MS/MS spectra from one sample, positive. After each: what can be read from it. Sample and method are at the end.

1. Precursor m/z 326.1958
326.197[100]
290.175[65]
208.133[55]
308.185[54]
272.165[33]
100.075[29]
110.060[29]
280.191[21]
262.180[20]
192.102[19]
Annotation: Ion formula C17H28NO5+; adduct and structure open. Confidence 0.99. Eluted at 3.4 min.
Peak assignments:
- 100.075 C5H10NO+
- 110.060 C6H8NO+
- 192.102 C11H14NO2+
- 208.133 C12H18NO2+
- 262.180 C16H24NO2+ (loss of CH2O2 + H2O)
- 272.165 C17H22NO2+ (loss of 3 H2O)
- 280.191 C16H26NO3+ (loss of CH2O2)
- 290.175 C17H24NO3+ (loss of 2 H2O)
- 308.185 C17H26NO4+ (loss of H2O)
- 326.197 C17H28NO5+ (precursor)

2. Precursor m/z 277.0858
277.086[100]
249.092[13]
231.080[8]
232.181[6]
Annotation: Ion formula C18H13O3+; adduct and structure open. Confidence 1.00. Eluted at 3.4 min.
Peak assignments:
- 231.080 C17H11O+ (loss of CH2O2)
- 249.092 C17H13O2+ (loss of CO)
- 277.086 C18H13O3+ (precursor)
Ranked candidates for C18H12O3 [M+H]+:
- Tanshinone I, Cc1coc2c1C(=O)C(=O)c1c-2ccc2c(C)cccc12, p=0.26
- Isotanshinone II, Cc1coc2c1C(=O)C(=O)c1ccc3c(C)cccc3c1-2, p=0.04
- something else, p=0.70

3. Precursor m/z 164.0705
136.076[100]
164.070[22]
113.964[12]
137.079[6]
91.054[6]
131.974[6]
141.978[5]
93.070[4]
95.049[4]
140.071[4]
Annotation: Ion formula C9H10NO2+; adduct and structure open. Confidence 0.98. Eluted at 3.4 min.
Peak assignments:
- 91.054 C7H7+ (loss of C2H3NO2)
- 93.070 C7H9+ (loss of C2HNO2)
- 95.049 C6H7O+ (loss of C3H3NO)
- 136.076 C8H10NO+ (loss of CO)
- 164.070 C9H10NO2+ (precursor)
Ranked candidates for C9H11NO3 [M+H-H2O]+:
- Tyrosine, NC(Cc1ccc(O)cc1)C(=O)O, p=0.15
- 2-(2-imino-6-oxocyclohexylidene)propanoic acid, CC(C(=O)O)=C1C(=N)CCCC1=O, p=0.05
- CC(=O)c1c(CO)cnc(C)c1O, p=0.04
- 3-Hydroxyphenylalanine, NC(Cc1cccc(O)c1)C(=O)O, p=0.03
- something else, p=0.73

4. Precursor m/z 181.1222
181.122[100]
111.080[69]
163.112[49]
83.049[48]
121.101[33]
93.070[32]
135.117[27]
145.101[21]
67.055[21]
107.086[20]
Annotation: Ion formula C11H17O2+; adduct and structure open. Confidence 1.00. Eluted at 3.5 min.
Peak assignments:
- 67.055 C5H7+
- 83.049 C5H7O+ (loss of C6H10O)
- 93.070 C7H9+ (loss of C4H8O2)
- 107.086 C8H11+ (loss of C3H6O2)
- 111.080 C7H11O+ (loss of C4H6O)
- 121.101 C9H13+ (loss of C2H4O2)
- 135.117 C10H15+ (loss of CH2O2)
- 145.101 C11H13+ (loss of 2 H2O)
- 163.112 C11H15O+ (loss of H2O)
- 181.122 C11H17O2+ (precursor)

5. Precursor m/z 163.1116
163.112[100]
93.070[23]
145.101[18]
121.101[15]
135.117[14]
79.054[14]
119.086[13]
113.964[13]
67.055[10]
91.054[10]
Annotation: Ion formula C11H15O+; adduct and structure open. Confidence 1.00. Eluted at 3.5 min.
Peak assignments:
- 67.055 C5H7+ (loss of C6H8O)
- 79.054 C6H7+ (loss of C5H8O)
- 91.054 C7H7+ (loss of C4H8O)
- 93.070 C7H9+ (loss of C4H6O)
- 119.086 C9H11+ (loss of C2H4O)
- 121.101 C9H13+ (loss of C2H2O)
- 135.117 C10H15+ (loss of CO)
- 145.101 C11H13+ (loss of H2O)
- 163.112 C11H15O+ (precursor)

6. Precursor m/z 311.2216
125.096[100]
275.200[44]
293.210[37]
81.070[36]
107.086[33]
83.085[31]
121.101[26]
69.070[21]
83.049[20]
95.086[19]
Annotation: Ion formula C18H31O4+; adduct and structure open. Likely class: Fatty Acyls. Confidence 1.00. Eluted at 3.5 min.
Peak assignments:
- 69.070 C5H9+
- 81.070 C6H9+
- 83.049 C5H7O+
- 83.085 C6H11+
- 95.086 C7H11+
- 107.086 C8H11+
- 121.101 C9H13+
- 125.096 C8H13O+
- 275.200 C18H27O2+ (loss of 2 H2O)
- 293.210 C18H29O3+ (loss of H2O)

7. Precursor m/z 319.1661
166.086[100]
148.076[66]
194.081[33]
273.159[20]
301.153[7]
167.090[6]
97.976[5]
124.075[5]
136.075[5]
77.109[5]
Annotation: C17H23N2O4+; most likely C17H22N2O4 as [M+H]+. No structure assigned. Confidence 0.95. Eluted at 3.5 min.
Peak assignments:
- 124.075 C7H10NO+
- 148.076 C9H10NO+
- 166.086 C9H12NO2+
- 194.081 C10H12NO3+
- 273.159 C16H21N2O2+ (loss of CH2O2)

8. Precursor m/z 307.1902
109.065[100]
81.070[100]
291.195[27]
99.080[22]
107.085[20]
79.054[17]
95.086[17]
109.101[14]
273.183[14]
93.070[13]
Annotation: Ion formula C18H27O4+; adduct and structure open. Confidence 1.00. Eluted at 3.5 min.
Peak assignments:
- 79.054 C6H7+
- 81.070 C6H9+
- 93.070 C7H9+
- 95.086 C7H11+
- 99.080 C6H11O+
- 107.085 C8H11+
- 109.065 C7H9O+
- 109.101 C8H13+

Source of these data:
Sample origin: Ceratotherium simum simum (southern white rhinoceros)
MS platform: Q Exactive
Preparation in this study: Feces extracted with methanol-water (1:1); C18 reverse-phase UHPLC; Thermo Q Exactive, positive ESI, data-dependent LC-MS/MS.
Sample metadata: latitude and longitude as deposited: 32.88 N, 117.23 W; health: healthy; material: feces; extract: methanol-water (1:1); method: C18 reverse phase, positive ESI, Q Exactive; sex: female; setting: zoo
Project: SD Zoo - Rhino fecal samples 2019
